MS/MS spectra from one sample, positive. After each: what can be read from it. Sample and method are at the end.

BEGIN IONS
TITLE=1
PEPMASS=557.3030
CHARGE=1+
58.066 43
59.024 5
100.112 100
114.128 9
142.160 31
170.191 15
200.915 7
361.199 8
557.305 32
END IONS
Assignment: Level 2: Dronedarone | C31H44N2O5S | [M+H]+ | CCCCc1oc2ccc(NS(C)(=O)=O)cc2c1C(=O)c1ccc(OCCCN(CCCC)CCCC)cc1. Elutes at 4.5 min.
Peaks:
m/z 58.066 C3H8N+
m/z 100.112 C6H14N+
m/z 114.128 C7H16N+
m/z 142.160 C9H20N+ (*CN(CCCC)CCCC)
m/z 170.191 C11H24N+ (*CCCN(CCCC)CCCC)
m/z 557.305 precursor

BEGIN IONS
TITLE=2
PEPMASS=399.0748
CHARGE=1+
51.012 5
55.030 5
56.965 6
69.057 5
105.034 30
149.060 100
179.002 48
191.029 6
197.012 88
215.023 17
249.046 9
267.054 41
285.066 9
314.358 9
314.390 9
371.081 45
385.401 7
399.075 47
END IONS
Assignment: No annotation. Elutes at 4.8 min.

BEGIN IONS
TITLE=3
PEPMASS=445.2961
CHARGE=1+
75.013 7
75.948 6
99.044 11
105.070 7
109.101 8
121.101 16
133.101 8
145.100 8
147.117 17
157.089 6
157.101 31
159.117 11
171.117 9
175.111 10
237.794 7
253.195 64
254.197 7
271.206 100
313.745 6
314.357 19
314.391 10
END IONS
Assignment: Ion C27H41O5+, likely [M+H]+ of C27H40O5; structure open. Likely class: Steroids and steroid derivatives. Elutes at 5.1 min.
Peaks:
m/z 99.044 C5H7O2+
m/z 105.070 C8H9+
m/z 109.101 C8H13+
m/z 121.101 C9H13+
m/z 133.101 C10H13+
m/z 145.100 C11H13+
m/z 147.117 C11H15+
m/z 157.101 C12H13+
m/z 159.117 C12H15+
m/z 171.117 C13H15+
m/z 175.111 C12H15O+
m/z 253.195 C19H25+
m/z 271.206 C19H27O+

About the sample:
Organism: Homo sapiens
Instrument: Q Exactive
Clinical group: osteoarthritis
Material: plasma
Dataset: 05122022 Osteoarthritis plasma
MassIVE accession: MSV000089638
